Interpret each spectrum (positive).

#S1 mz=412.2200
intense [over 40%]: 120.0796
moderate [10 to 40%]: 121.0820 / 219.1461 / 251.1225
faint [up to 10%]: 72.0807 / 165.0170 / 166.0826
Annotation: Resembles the [M+H]+ spectrum of Valylphenylalanine (CC(C)C(N)C(=O)NC(Cc1ccccc1)C(=O)O, m/z 265.1547); the precursor differs by +C9H9NO. That gives C23H29N3O4 ([M+H]+). Treat the relationship as a lead only. Elutes at 251 s.
Peak assignments: 72.0807 C4H10N+ | 120.0796 C8H10N+ | 166.0826 C4H12N3O4+

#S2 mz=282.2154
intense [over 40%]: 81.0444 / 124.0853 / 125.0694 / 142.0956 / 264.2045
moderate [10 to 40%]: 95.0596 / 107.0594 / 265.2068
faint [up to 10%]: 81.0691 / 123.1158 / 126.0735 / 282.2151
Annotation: Likely formula C15H27N3O2 ([M+H]+, ion C15H28N3O2+). Confidence 0.98. Elutes at 255 s.
Ranked candidates for C15H27N3O2 [M+H]+: 0.20 CCCCCCCCC(=O)NC(CO)Cc1cnc[nH]1 (in silico) | 0.80 something else
Peak assignments: 81.0444 C4H5N2+ | 81.0691 C6H9+ | 95.0596 C5H7N2+ | 107.0594 C6H7N2+ | 123.1158 C9H15+ | 124.0853 C6H10N3+ | 125.0694 C6H9N2O+ | 142.0956 C6H12N3O+ | 264.2045 C15H26N3O+ loss of H2O | 282.2151 C15H28N3O2+ (precursor)

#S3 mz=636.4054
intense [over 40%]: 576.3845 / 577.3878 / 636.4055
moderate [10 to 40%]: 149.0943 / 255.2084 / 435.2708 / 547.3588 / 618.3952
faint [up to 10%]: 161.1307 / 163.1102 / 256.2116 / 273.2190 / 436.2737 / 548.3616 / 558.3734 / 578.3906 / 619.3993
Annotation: Likely formula C35H57NO9 ([M+H]+, ion C35H58NO9+). Class: Steroids and steroid derivatives. Confidence 0.95. Elutes at 258 s.
Ranked candidates for C35H57NO9 [M+H]+: 0.19 CC(=O)OC1CC(C)CNC12OC1CC3C4CCC5CC(OC6OC(CO)C(O)C(O)C6O)CCC5(C)C4CCC3(C)C1C2C (in silico) | 0.81 something else
Peak assignments: 149.0943 C10H13O+ | 161.1307 C12H17+ | 163.1102 C11H15O+ | 255.2084 C19H27+ | 273.2190 C19H29O+ | 435.2708 C25H39O6+ | 547.3588 C32H51O7+ loss of C3H7NO2 | 558.3734 C33H52NO6+ loss of C2H6O3 | 576.3845 C33H54NO7+ loss of C2H4O2 | 618.3952 C35H56NO8+ loss of H2O | 636.4055 C35H58NO9+ (precursor)

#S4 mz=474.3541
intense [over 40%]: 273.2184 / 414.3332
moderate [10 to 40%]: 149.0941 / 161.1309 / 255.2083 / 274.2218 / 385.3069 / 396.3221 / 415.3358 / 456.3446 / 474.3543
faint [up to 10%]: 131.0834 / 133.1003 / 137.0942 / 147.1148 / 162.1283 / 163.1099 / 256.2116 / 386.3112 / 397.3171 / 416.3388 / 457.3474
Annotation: Ion formula C29H48NO4+; adduct and structure open. Class: Steroids and steroid derivatives. Confidence 0.99. Elutes at 259 s.
Peak assignments: 131.0834 C10H11+ | 133.1003 C10H13+ | 137.0942 C9H13O+ | 147.1148 C11H15+ | 149.0941 C10H13O+ | 161.1309 C12H17+ | 162.1283 C11H16N+ | 163.1099 C11H15O+ | 255.2083 C19H27+ | 273.2184 C19H29O+ | 385.3069 C26H41O2+ loss of C3H7NO2 | 396.3221 C27H42NO+ loss of C2H6O3 | 414.3332 C27H44NO2+ loss of C2H4O2 | 456.3446 C29H46NO3+ loss of H2O | 474.3543 C29H48NO4+ (precursor)

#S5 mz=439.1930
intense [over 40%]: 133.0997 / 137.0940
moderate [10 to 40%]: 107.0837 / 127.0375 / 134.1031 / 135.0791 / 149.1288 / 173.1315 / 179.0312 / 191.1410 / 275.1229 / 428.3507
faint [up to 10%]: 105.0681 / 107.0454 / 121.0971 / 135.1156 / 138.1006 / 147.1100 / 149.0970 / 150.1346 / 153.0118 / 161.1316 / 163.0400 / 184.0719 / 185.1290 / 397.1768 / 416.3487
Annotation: Ion formula C22H31O9+; adduct and structure open. Confidence 0.94. Elutes at 260 s.
Peak assignments: 105.0681 C8H9+ | 107.0837 C8H11+ | 127.0375 C6H7O3+ | 133.0997 C10H13+ | 135.0791 C9H11O+ | 135.1156 C10H15+ | 137.0940 C9H13O+ | 149.0970 C10H13O+ | 161.1316 C12H17+ | 163.0400 C9H7O3+ | 173.1315 C13H17+ | 179.0312 C9H7O4+ | 191.1410 C13H19O+

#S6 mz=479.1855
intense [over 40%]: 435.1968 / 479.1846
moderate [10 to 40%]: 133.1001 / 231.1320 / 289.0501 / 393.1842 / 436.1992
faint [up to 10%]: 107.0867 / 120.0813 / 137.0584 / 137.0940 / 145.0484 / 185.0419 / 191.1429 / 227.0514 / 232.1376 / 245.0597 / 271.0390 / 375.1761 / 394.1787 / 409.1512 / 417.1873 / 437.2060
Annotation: Likely formula C22H32O10 ([M+Na]+, ion C22H32NaO10+). Confidence 0.93. Elutes at 260 s.
Ranked candidates for C22H32O10 [M+Na]+: 0.19 CC1=CC(=O)CC(C)(C)C1C=CC(C)OC1OC(COC(=O)CC(=O)O)C(O)C(O)C1O (in silico) | 0.81 something else
Peak assignments: 107.0867 C8H11+ | 133.1001 C10H13+ | 191.1429 C13H19O+ | 231.1320 C13H20NaO2+ | 271.0390 C9H12NaO8+ | 289.0501 C9H14NaO9+ | 393.1842 C19H30NaO7+ loss of C3H2O3 | 409.1512 C20H25O9+ loss of C2H7NaO | 417.1873 C21H30NaO7+ loss of CH2O3 | 435.1968 C21H32NaO8+ loss of CO2 | 479.1846 C22H32NaO10+ (precursor)

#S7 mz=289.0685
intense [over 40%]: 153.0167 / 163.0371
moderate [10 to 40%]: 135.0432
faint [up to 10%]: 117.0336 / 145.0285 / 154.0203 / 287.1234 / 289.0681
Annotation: [M+H]+ of Eriodictyol (C15H12O6); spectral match. O=C1CC(c2ccc(O)c(O)c2)Oc2cc(O)cc(O)c21 Ambiguous: 3-(3,4-Dihydroxyphenyl)-1-(2,4,6-trihydroxyphenyl)prop-2-en-1-one (O=C(C=Cc1ccc(O)c(O)c1)c1c(O)cc(O)cc1O) fits too. Compound class: Phenylpropanoids and polyketides > Flavonoids. Elutes at 267 s.
Peak assignments: 117.0336 C8H5O+ | 135.0432 C8H7O2+ | 145.0285 C9H5O2+ | 153.0167 C7H5O4+ | 163.0371 C9H7O3+ | 289.0681 C15H13O6+ (precursor)

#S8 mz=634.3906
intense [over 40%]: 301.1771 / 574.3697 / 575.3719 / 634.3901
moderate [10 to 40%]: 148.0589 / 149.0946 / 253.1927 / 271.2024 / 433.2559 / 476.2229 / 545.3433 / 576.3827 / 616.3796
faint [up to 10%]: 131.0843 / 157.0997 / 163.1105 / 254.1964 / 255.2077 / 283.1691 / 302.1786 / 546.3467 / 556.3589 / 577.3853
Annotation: Likely formula C35H55NO9 ([M+H]+, ion C35H56NO9+). Class: Steroids and steroid derivatives. Confidence 0.93. Elutes at 269 s.
Ranked candidates for C35H55NO9 [M+H]+: 0.19 CC(=O)OC1CC(C)CNC12OC1CC3C4CC=C5CC(OC6OC(CO)C(O)C(O)C6O)CCC5(C)C4CCC3(C)C1C2C (in silico) | 0.81 something else
Peak assignments: 131.0843 C10H11+ | 148.0589 C5H10NO4+ | 149.0946 C10H13O+ | 157.0997 C12H13+ | 163.1105 C11H15O+ | 253.1927 C19H25+ | 255.2077 C19H27+ | 271.2024 C19H27O+ | 283.1691 C19H23O2+ | 301.1771 C19H25O3+ | 433.2559 C25H37O6+ | 476.2229 C25H34NO8+ | 545.3433 C32H49O7+ loss of C3H7NO2 | 556.3589 C33H50NO6+ loss of C2H6O3 | 574.3697 C33H52NO7+ loss of C2H4O2 | 576.3827 C33H54NO7+ loss of C2H2O2 | 616.3796 C35H54NO8+ loss of H2O | 634.3901 C35H56NO9+ (precursor)

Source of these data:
Source given for the study: food metagenome
Mass spectrometer: maXis
Run details: method: C18 reverse phase, positive ESI, maXis Impact HD; material: food; extract: ethanol-water
Title: GFOP - Food - Plate1-26;28
